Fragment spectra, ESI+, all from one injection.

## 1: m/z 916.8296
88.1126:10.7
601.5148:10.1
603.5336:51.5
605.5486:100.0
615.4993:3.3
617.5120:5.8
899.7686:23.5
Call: Main product ions: 617.5120 C39H69O5+, 605.5486 C39H73O4+, 603.5336 C39H71O4+, 601.5148 C39H69O4+. Ion C58H110NO6+, likely [M+NH4]+ of C58H106O6; structure open. Class: Glycerolipids. Confidence 0.94. Observed at 10.2 min.

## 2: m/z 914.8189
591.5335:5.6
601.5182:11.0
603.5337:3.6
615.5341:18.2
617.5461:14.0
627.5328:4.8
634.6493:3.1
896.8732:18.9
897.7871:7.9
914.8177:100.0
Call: Assigned ions: 617.5461 C40H73O4+, 615.5341 C40H71O4+, 601.5182 C39H69O4+. Level 3: TG 55:4 | C58H104O6 | [M+NH4]+. Only the total of carbons and double bonds is known. Observed at 10.6 min.

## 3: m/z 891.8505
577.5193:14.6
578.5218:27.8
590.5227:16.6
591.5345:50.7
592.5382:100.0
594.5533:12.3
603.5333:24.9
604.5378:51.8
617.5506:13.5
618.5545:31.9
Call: Main product ions: 591.5345 C38H71O4+, 577.5193 C37H69O4+. Level 4: C56H107NO5 | [M+NH4]+. Observed at 10.7 min.

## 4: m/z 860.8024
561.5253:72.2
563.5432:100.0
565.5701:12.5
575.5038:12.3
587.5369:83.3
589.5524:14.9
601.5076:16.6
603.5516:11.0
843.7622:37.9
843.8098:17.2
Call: Main product ions: 587.5369 C39H71O3+, 563.5432 C37H71O3+, 561.5253 C37H69O3+. Ion C55H106NO5+, likely [M+NH4]+ of C55H102O5; structure open. Class: Glycerolipids. Confidence 0.94. Observed at 10.8 min.

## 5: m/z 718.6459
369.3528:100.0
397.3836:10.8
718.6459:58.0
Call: Assigned ions: 397.3836 C29H49+, 369.3528 C27H45+. Lipid: CE 22:4 (C49H80O2, [M+NH4]+). The chain is known only by its carbons and double bonds. Observed at 10.8 min.

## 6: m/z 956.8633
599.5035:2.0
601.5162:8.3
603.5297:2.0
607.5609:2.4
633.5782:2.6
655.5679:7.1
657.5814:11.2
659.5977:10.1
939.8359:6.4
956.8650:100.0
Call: Fragments: 659.5977 C43H79O4+, 657.5814 C43H77O4+. Lipid: TG 58:4 (C61H110O6, [M+NH4]+). Observed at 10.9 min.

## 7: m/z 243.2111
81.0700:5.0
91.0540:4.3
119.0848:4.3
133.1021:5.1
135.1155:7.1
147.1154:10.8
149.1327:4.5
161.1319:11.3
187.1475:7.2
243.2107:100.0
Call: Assigned ions: 187.1475 C14H19+, 161.1319 C12H17+, 149.1327 C11H17+, 135.1155 C10H15+, 133.1021 C10H13+, 81.0700 C6H9+. Composition C18H27+; not identified further. Confidence 1.00. Observed at 10.9 min.

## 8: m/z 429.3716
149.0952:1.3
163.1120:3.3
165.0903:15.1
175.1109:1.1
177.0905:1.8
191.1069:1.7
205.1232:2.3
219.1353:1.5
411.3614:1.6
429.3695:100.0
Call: Main product ions: 411.3614 C29H47O+, 205.1232 C13H17O2+, 191.1069 C12H15O2+, 177.0905 C11H13O2+, 165.0903 C10H13O2+, 163.1120 C11H15O+. Composition C29H49O2+; not identified further. Class: Prenol lipids. Confidence 0.99. Observed at 11.3 min.

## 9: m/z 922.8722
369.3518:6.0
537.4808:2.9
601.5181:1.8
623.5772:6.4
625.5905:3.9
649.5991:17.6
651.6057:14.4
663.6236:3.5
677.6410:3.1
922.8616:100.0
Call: Fragments: 677.6410 C44H85O4+, 663.6236 C43H83O4+, 369.3518 C27H45+. Composition C58H116NO6+; not identified further. Confidence 0.92. Observed at 11.4 min.

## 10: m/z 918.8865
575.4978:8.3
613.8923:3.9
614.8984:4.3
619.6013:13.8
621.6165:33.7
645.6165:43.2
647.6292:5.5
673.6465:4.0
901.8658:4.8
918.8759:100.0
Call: Main product ions: 673.6465 C45H85O3+, 647.6292 C43H83O3+, 645.6165 C43H81O3+, 621.6165 C41H81O3+, 619.6013 C41H79O3+. Tentative composition C59H116NO5+. Observed at 11.5 min.

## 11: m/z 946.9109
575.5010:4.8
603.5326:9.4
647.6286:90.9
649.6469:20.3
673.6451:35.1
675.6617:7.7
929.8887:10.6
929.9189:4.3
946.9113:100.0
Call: Peaks explained: 673.6451 C45H85O3+, 649.6469 C43H85O3+, 647.6286 C43H83O3+. Tentative composition C61H120NO5+. Observed at 11.7 min.

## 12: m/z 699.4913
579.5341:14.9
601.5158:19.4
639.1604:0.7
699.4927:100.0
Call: Fragment formulas: 601.5158 C37H70NaO4+, 579.5341 C35H72NaO4+. Ion C37H73NaO8P+, likely [M+Na]+ of C37H73O8P; structure open. Class: Glycerophospholipids. Confidence 0.90. Observed at 12.4 min.

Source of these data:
Source given for the study: Homo sapiens
Study design: Plasma from patients in an intensive weight management clinic was profiled by untargeted metabolomics. Patients differed in glycemic status (normoglycemic, pre-diabetic, diabetic) and in the presence of neuropathy. The design supports comparing these groups.
Sample: method: reversed-phase LC-MS QTOF positive mode; clinical group: Diabetic; neuropathy: no neuropathy
Title: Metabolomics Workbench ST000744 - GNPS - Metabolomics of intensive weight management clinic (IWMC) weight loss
